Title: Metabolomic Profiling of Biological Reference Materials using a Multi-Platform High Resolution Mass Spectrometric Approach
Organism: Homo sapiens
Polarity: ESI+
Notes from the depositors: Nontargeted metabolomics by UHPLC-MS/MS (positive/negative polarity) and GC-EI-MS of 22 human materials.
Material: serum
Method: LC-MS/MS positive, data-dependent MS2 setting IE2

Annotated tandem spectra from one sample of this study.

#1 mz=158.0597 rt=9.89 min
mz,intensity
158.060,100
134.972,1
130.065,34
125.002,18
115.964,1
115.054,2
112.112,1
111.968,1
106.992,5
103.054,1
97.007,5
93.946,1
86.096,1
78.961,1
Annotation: Ion formula C10H8NO+; adduct and structure open. Estimated probability 0.99.
Fragment ions: m/z 115.054 C9H7+ (loss of HNCO); m/z 130.065 C9H8N+ (loss of CO); m/z 158.060 C10H8NO+ (precursor)

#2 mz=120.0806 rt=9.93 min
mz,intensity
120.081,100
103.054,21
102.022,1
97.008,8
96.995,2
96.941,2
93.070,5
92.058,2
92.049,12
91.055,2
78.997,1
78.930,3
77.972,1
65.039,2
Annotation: Ion formula C8H10N+; adduct and structure open. Estimated probability 1.00.
Fragment ions: m/z 65.039 C5H5+ (loss of C3H5N); m/z 91.055 C7H7+ (loss of CH3N); m/z 92.049 C6H6N+ (loss of C2H4); m/z 93.070 C7H9+ (loss of HCN); m/z 103.054 C8H7+ (loss of NH3); m/z 120.081 C8H10N+ (precursor)

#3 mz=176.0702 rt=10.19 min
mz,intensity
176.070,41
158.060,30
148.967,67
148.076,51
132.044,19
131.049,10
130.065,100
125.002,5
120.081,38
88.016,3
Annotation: Ion formula C10H10NO2+; adduct and structure open. Estimated probability 1.00.
Fragment ions: m/z 120.081 C8H10N+ (loss of C2O2); m/z 130.065 C9H8N+ (loss of CH2O2); m/z 131.049 C9H7O+ (loss of CH3NO); m/z 132.044 C8H6NO+ (loss of C2H4O); m/z 148.076 C9H10NO+ (loss of CO); m/z 158.060 C10H8NO+ (loss of H2O); m/z 176.070 C10H10NO2+ (precursor)

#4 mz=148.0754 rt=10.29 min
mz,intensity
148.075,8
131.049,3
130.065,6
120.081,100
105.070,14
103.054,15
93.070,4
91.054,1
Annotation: Ion formula C9H10NO+; adduct and structure open. Estimated probability 1.00.
Fragment ions: m/z 93.070 C7H9+ (loss of C2HNO); m/z 103.054 C8H7+ (loss of CH3NO); m/z 105.070 C8H9+ (loss of HNCO); m/z 120.081 C8H10N+ (loss of CO); m/z 130.065 C9H8N+ (loss of H2O); m/z 148.075 C9H10NO+ (precursor)

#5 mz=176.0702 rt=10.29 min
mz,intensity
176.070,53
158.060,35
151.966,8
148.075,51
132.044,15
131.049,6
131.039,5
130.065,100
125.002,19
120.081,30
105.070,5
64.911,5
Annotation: Ion C10H10NO2+, likely [M+H]+ of C10H9NO2; structure open. Estimated probability 0.91.
Fragment ions: m/z 105.070 C8H9+ (loss of C2HNO2); m/z 120.081 C8H10N+ (loss of C2O2); m/z 130.065 C9H8N+ (loss of CH2O2); m/z 131.049 C9H7O+ (loss of CH3NO); m/z 132.044 C8H6NO+ (loss of C2H4O); m/z 148.075 C9H10NO+ (loss of CO); m/z 158.060 C10H8NO+ (loss of H2O); m/z 176.070 C10H10NO2+ (precursor)

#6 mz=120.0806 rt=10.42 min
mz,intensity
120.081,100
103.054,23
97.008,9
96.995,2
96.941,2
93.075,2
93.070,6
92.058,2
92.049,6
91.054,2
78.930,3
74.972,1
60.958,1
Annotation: Ion formula C8H10N+; adduct and structure open. Estimated probability 1.00.
Fragment ions: m/z 91.054 C7H7+ (loss of CH3N); m/z 92.049 C6H6N+ (loss of C2H4); m/z 93.070 C7H9+ (loss of HCN); m/z 103.054 C8H7+ (loss of NH3); m/z 120.081 C8H10N+ (precursor)

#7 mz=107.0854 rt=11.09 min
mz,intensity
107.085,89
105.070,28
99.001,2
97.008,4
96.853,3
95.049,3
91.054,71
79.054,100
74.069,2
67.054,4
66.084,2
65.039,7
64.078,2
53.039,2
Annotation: Ion formula C8H11+; adduct and structure open. Estimated probability 1.00.
Fragment ions: m/z 65.039 C5H5+ (loss of C3H6); m/z 67.054 C5H7+ (loss of C3H4); m/z 79.054 C6H7+ (loss of C2H4); m/z 91.054 C7H7+ (loss of CH4); m/z 107.085 C8H11+ (precursor)

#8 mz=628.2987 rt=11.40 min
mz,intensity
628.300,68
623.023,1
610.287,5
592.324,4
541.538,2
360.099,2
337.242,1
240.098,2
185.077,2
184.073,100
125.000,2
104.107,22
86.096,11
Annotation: Precursor ion composition C36H45ClF2NO4+; no structure assigned.
Fragment ions: m/z 86.096 C5H12N+; m/z 104.107 C5H14NO+; m/z 184.073 C6H15ClNO3+; m/z 610.287 C36H43ClF2NO3+ (loss of H2O); m/z 628.300 C36H45ClF2NO4+ (precursor)

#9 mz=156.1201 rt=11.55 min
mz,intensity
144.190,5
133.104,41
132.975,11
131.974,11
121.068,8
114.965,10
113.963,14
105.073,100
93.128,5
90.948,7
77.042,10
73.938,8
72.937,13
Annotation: Unassigned.

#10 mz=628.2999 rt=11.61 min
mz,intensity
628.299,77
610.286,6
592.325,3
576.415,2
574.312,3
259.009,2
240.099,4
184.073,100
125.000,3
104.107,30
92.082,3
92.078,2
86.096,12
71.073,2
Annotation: Formula C34H40F3N3O5 ([M+H]+), rings plus double bonds: 15. No structure assigned.
Fragment ions: m/z 86.096 C5H12N+; m/z 104.107 C5H14NO+; m/z 184.073 C4H11FN3O4+; m/z 610.286 C34H39F3N3O4+ (loss of H2O); m/z 628.299 C34H41F3N3O5+ (precursor)

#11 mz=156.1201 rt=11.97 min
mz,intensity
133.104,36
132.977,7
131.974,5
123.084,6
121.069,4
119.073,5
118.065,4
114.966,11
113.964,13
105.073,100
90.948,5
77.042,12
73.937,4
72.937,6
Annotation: Unassigned.

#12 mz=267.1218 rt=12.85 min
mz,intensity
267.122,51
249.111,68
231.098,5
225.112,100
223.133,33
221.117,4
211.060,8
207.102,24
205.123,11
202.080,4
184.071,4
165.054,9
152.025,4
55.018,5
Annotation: Ion formula C14H19O5+; adduct and structure open. Estimated probability 1.00.
Fragment ions: m/z 55.018 C3H3O+; m/z 165.054 C9H9O3+ (loss of C5H10O2); m/z 205.123 C13H17O2+ (loss of CH2O3); m/z 207.102 C12H15O3+ (loss of C2H4O2); m/z 211.060 C10H11O5+ (loss of C4H8); m/z 221.117 C13H17O3+ (loss of CH2O2); m/z 223.133 C13H19O3+ (loss of CO2); m/z 225.112 C12H17O4+ (loss of C2H2O); m/z 249.111 C14H17O4+ (loss of H2O); m/z 267.122 C14H19O5+ (precursor)

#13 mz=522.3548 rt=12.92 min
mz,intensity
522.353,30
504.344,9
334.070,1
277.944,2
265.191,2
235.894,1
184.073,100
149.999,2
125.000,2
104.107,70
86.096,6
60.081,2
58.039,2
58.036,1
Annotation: lysophosphatidylcholine; LPC 18:1; C26H52NO7P; [M+H]+.
Fragment ions: m/z 86.096 C5H12N+; m/z 104.107 C5H14NO+; m/z 184.073 C5H15NO4P+; m/z 504.344 C26H51NO6P+ (loss of H2O); m/z 522.353 C26H53NO7P+ (precursor)

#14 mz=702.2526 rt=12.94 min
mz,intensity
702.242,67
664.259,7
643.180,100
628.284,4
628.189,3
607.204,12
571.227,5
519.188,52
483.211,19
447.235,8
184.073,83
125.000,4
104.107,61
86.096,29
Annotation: Ion C35H40F3N3O7P+; neutral C35H39F3N3O7P, RDBE 17; structure open.
Fragment ions: m/z 86.096 C5H12N+; m/z 104.107 C5H14NO+; m/z 643.180 C32H31F3N2O7P+ (loss of C3H9N); m/z 664.259 C35H40FN3O7P+ (loss of F2)

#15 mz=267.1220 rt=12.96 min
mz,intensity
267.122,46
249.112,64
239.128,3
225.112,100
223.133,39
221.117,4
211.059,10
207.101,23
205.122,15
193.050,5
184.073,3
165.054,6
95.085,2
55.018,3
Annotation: Ion formula C14H19O5+; adduct and structure open. Estimated probability 1.00.
Fragment ions: m/z 165.054 C9H9O3+ (loss of C5H10O2); m/z 193.050 C10H9O4+ (loss of C4H10O); m/z 205.122 C13H17O2+ (loss of CH2O3); m/z 207.101 C12H15O3+ (loss of C2H4O2); m/z 211.059 C10H11O5+ (loss of C4H8); m/z 223.133 C13H19O3+ (loss of CO2); m/z 225.112 C12H17O4+ (loss of C2H2O); m/z 249.112 C14H17O4+ (loss of H2O); m/z 267.122 C14H19O5+ (precursor)

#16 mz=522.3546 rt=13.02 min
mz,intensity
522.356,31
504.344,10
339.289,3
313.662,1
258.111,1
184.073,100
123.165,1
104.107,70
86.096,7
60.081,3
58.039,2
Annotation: Level 3: LPC 18:1 | C26H52NO7P | [M+H]+.
Fragment ions: m/z 86.096 C5H12N+; m/z 104.107 C5H14NO+; m/z 184.073 C5H15NO4P+; m/z 504.344 C26H51NO6P+ (loss of H2O); m/z 522.356 C26H53NO7P+ (precursor)

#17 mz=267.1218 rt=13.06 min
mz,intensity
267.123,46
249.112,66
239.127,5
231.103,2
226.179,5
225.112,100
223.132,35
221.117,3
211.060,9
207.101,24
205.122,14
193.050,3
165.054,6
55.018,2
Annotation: Ion formula C14H19O5+; adduct and structure open. Estimated probability 1.00.
Fragment ions: m/z 165.054 C9H9O3+ (loss of C5H10O2); m/z 205.122 C13H17O2+ (loss of CH2O3); m/z 207.101 C12H15O3+ (loss of C2H4O2); m/z 211.060 C10H11O5+ (loss of C4H8); m/z 223.132 C13H19O3+ (loss of CO2); m/z 225.112 C12H17O4+ (loss of C2H2O); m/z 239.127 C13H19O4+ (loss of CO); m/z 249.112 C14H17O4+ (loss of H2O); m/z 267.123 C14H19O5+ (precursor)

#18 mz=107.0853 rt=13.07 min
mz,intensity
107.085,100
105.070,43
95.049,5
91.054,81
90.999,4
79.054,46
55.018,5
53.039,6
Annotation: Ion formula C8H11+; adduct and structure open. Estimated probability 1.00.
Fragment ions: m/z 53.039 C4H5+ (loss of C4H6); m/z 79.054 C6H7+ (loss of C2H4); m/z 91.054 C7H7+ (loss of CH4); m/z 107.085 C8H11+ (precursor)

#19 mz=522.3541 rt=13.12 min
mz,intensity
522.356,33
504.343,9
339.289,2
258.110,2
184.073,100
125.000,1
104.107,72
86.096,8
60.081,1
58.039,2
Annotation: Level 3: LPC 18:1 | C26H52NO7P | [M+H]+. Double-bond position and branching are not determined.
Fragment ions: m/z 86.096 C5H12N+; m/z 104.107 C5H14NO+; m/z 184.073 C5H15NO4P+; m/z 504.343 C26H51NO6P+ (loss of H2O); m/z 522.356 C26H53NO7P+ (precursor)

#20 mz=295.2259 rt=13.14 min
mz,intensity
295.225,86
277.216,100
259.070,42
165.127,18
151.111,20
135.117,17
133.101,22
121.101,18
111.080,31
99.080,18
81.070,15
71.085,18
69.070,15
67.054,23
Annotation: Ion formula C18H31O3+; adduct and structure open. Estimated probability 1.00.
Fragment ions: m/z 67.054 C5H7+; m/z 69.070 C5H9+; m/z 71.085 C5H11+; m/z 81.070 C6H9+; m/z 99.080 C6H11O+ (loss of C12H20O2); m/z 111.080 C7H11O+ (loss of C11H20O2); m/z 121.101 C9H13+ (loss of C9H18O3); m/z 133.101 C10H13+ (loss of C8H18O3); m/z 135.117 C10H15+ (loss of C8H16O3); m/z 151.111 C10H15O+ (loss of C8H16O2); m/z 165.127 C11H17O+ (loss of C7H14O2); m/z 277.216 C18H29O2+ (loss of H2O); m/z 295.225 C18H31O3+ (precursor)

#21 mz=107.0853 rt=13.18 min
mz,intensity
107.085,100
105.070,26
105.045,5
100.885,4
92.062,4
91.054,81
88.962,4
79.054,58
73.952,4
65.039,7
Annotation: Ion formula C8H11+; adduct and structure open. Estimated probability 1.00.
Fragment ions: m/z 65.039 C5H5+ (loss of C3H6); m/z 79.054 C6H7+ (loss of C2H4); m/z 91.054 C7H7+ (loss of CH4); m/z 107.085 C8H11+ (precursor)

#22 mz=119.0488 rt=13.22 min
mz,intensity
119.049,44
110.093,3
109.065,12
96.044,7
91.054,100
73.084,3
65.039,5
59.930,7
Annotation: Ion formula C8H7O+; adduct and structure open. Estimated probability 1.00.
Fragment ions: m/z 65.039 C5H5+ (loss of C3H2O); m/z 91.054 C7H7+ (loss of CO); m/z 119.049 C8H7O+ (precursor)

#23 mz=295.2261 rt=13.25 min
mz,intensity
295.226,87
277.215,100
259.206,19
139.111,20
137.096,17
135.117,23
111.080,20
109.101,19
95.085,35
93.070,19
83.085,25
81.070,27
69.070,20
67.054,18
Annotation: Ion formula C18H31O3+; adduct and structure open. Estimated probability 1.00.
Fragment ions: m/z 67.054 C5H7+; m/z 69.070 C5H9+; m/z 81.070 C6H9+; m/z 83.085 C6H11+; m/z 93.070 C7H9+; m/z 95.085 C7H11+; m/z 109.101 C8H13+ (loss of C10H18O3); m/z 111.080 C7H11O+ (loss of C11H20O2); m/z 135.117 C10H15+ (loss of C8H16O3); m/z 137.096 C9H13O+ (loss of C9H18O2); m/z 139.111 C9H15O+ (loss of C9H16O2); m/z 259.206 C18H27O+ (loss of 2 H2O); m/z 277.215 C18H29O2+ (loss of H2O); m/z 295.226 C18H31O3+ (precursor)

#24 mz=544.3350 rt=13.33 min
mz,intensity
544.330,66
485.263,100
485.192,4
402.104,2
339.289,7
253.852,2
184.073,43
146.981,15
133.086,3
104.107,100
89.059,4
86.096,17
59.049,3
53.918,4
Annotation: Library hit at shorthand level: LPC 18:1 | C26H52NO7P | [M+Na]+. Belongs to lysophosphatidylcholine.
Fragment ions: m/z 86.096 C5H12N+; m/z 104.107 C5H14NO+; m/z 146.981 C2H5NaO4P+; m/z 339.289 C21H39O3+; m/z 485.263 C23H43NaO7P+ (loss of C3H9N); m/z 544.330 C26H52NNaO7P+ (precursor)

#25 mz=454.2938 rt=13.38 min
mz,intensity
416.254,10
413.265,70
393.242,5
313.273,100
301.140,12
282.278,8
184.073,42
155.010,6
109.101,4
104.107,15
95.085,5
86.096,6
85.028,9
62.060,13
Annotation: Ion formula C21H45NO7P+; adduct and structure open. Class: Glycerophospholipids. Estimated probability 1.00.
Fragment ions: m/z 62.060 C2H8NO+; m/z 85.028 C4H5O2+; m/z 86.096 C5H12N+; m/z 95.085 C7H11+; m/z 104.107 C5H14NO+; m/z 109.101 C8H13+; m/z 155.010 C3H8O5P+; m/z 184.073 C5H15NO4P+; m/z 282.278 C18H36NO+ (loss of C3H9O6P); m/z 301.140 C11H26O7P+ (loss of C10H19N); m/z 313.273 C19H37O3+ (loss of C2H8NO4P); m/z 413.265 C19H42O7P+ (loss of C2H3N)

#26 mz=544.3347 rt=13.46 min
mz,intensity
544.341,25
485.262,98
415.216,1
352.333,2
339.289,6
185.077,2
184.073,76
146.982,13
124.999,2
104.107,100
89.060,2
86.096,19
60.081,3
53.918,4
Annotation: [M+Na]+ of C26H52NO7P. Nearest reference: LPC 18:1; the fit is partial. The chain is known only by its carbons and double bonds. (lysophosphatidylcholine).
Fragment ions: m/z 86.096 C5H12N+; m/z 104.107 C5H14NO+; m/z 146.982 C2H5NaO4P+; m/z 339.289 C21H39O3+; m/z 485.262 C23H43NaO7P+ (loss of C3H9N); m/z 544.341 C26H52NNaO7P+ (precursor)

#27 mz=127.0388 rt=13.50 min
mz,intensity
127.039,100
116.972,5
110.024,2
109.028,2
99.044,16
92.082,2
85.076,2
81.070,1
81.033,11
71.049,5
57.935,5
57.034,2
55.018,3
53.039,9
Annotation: Ion formula C6H7O3+; adduct and structure open. Estimated probability 1.00.
Fragment ions: m/z 53.039 C4H5+ (loss of C2H2O3); m/z 55.018 C3H3O+ (loss of C3H4O2); m/z 57.034 C3H5O+ (loss of C3H2O2); m/z 71.049 C4H7O+ (loss of C2O2); m/z 81.033 C5H5O+ (loss of CH2O2); m/z 99.044 C5H7O2+ (loss of CO); m/z 109.028 C6H5O2+ (loss of H2O); m/z 127.039 C6H7O3+ (precursor)

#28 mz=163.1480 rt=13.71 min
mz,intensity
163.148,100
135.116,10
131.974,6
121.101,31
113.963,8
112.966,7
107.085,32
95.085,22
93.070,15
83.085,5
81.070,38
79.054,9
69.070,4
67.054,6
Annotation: Ion formula C12H19+; adduct and structure open. Estimated probability 0.99.
Fragment ions: m/z 67.054 C5H7+ (loss of C7H12); m/z 69.070 C5H9+ (loss of C7H10); m/z 79.054 C6H7+ (loss of C6H12); m/z 81.070 C6H9+ (loss of C6H10); m/z 83.085 C6H11+ (loss of C6H8); m/z 93.070 C7H9+ (loss of C5H10); m/z 95.085 C7H11+ (loss of C5H8); m/z 107.085 C8H11+ (loss of C4H8); m/z 121.101 C9H13+ (loss of C3H6); m/z 135.116 C10H15+ (loss of C2H4); m/z 163.148 C12H19+ (precursor)

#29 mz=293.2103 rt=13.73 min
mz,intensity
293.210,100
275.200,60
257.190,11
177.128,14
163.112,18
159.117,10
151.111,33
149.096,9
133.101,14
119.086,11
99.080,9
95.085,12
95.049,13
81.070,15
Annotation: Ion formula C18H29O3+; adduct and structure open. Estimated probability 1.00.
Fragment ions: m/z 81.070 C6H9+; m/z 95.049 C6H7O+ (loss of C12H22O2); m/z 95.085 C7H11+ (loss of C11H18O3); m/z 99.080 C6H11O+ (loss of C12H18O2); m/z 119.086 C9H11+ (loss of C9H18O3); m/z 133.101 C10H13+ (loss of C8H16O3); m/z 149.096 C10H13O+ (loss of C8H16O2); m/z 151.111 C10H15O+ (loss of C8H14O2); m/z 159.117 C12H15+ (loss of C6H14O3); m/z 163.112 C11H15O+ (loss of C7H14O2); m/z 177.128 C12H17O+ (loss of C6H12O2); m/z 257.190 C18H25O+ (loss of 2 H2O); m/z 275.200 C18H27O2+ (loss of H2O); m/z 293.210 C18H29O3+ (precursor)

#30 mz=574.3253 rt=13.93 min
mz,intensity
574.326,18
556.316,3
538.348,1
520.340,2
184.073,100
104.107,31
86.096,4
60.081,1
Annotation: Ion formula C26H54ClNO8P+; adduct and structure open. Class: Glycerophospholipids. Estimated probability 0.90.
Structure candidates for C26H54ClNO8P [M]+, most likely first: CCCCCCCCC(O)C(Cl)CCCCCCCC(=O)OC(CO)CO[P+]([O-])(O)OCC[N+](C)(C)C: 14%; other: 86%
Fragment ions: m/z 86.096 C5H12N+; m/z 104.107 C5H14NO+; m/z 574.326 C26H54ClNO8P+ (precursor)

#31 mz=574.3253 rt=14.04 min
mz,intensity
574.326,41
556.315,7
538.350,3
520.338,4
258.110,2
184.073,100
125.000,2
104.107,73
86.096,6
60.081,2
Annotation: Ion formula C26H54ClNO8P+; adduct and structure open. Class: Glycerophospholipids. Estimated probability 0.90.
Structure candidates for C26H54ClNO8P [M]+, most likely first: CCCCCCCCC(O)C(Cl)CCCCCCCC(=O)OC(CO)CO[P+]([O-])(O)OCC[N+](C)(C)C: 14%; other: 86%
Fragment ions: m/z 86.096 C5H12N+; m/z 104.107 C5H14NO+; m/z 520.338 C26H51NO7P+ (loss of H3ClO); m/z 556.315 C26H52ClNO7P+ (loss of H2O); m/z 574.326 C26H54ClNO8P+ (precursor)

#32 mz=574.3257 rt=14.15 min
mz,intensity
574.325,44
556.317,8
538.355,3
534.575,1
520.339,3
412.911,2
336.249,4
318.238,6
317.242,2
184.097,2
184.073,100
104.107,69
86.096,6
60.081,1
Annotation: Ion formula C26H54ClNO8P+; adduct and structure open. Class: Glycerophospholipids. Estimated probability 0.90.
Structure candidates for C26H54ClNO8P [M]+, most likely first: CCCCCCCCC(O)C(Cl)CCCCCCCC(=O)OC(CO)CO[P+]([O-])(O)OCC[N+](C)(C)C: 14%; other: 86%
Fragment ions: m/z 86.096 C5H12N+; m/z 104.107 C5H14NO+; m/z 556.317 C26H52ClNO7P+ (loss of H2O); m/z 574.325 C26H54ClNO8P+ (precursor)

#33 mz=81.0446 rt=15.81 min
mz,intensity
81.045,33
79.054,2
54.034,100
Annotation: Ion C4H5N2+, likely [M+H]+ of C4H4N2; structure open. Estimated probability 0.91.
Structure candidates, most likely first: Pyrimidine, c1cncnc1 as [M+H]+: 34%; 1H-imidazol-5-ylmethanol, OCc1cnc[nH]1 as [M+H-H2O]+: 7%; Pyrazine, c1cnccn1 as [M+H]+: 3%; other: 56%
Fragment ions: m/z 54.034 C3H4N+ (loss of HCN); m/z 81.045 C4H5N2+ (precursor)
